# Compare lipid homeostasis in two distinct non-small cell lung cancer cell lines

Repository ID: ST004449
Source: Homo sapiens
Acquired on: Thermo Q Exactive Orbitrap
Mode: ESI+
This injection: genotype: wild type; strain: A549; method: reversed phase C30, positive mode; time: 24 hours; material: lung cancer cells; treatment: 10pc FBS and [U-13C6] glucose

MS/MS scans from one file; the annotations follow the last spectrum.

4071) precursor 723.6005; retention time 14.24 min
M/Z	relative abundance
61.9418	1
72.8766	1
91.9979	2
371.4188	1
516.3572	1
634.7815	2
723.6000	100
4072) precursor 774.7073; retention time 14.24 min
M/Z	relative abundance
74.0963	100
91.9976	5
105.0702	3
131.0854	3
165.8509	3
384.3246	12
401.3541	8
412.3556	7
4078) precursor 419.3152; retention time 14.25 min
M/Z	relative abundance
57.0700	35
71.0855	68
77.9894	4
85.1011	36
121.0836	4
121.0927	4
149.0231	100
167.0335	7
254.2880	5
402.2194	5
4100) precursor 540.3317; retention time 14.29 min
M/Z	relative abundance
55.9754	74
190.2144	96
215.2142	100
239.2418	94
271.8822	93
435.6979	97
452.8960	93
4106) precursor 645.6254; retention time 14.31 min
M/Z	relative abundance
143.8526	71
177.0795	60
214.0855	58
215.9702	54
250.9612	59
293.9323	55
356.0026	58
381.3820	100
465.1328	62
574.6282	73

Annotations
4071 (723.6005): Unassigned.
4072 (774.7073): No confident match or formula.
4078 (419.3152): Ion C26H43O4+; neutral C26H42O4, RDBE 6; structure open.
Peak assignments: 57.0700 = C4H9+; 71.0855 = C5H11+; 85.1011 = C6H13+; 149.0231 = C8H5O3+; 167.0335 = C8H7O4+
4100 (540.3317): No annotation.
4106 (645.6254): Unknown.
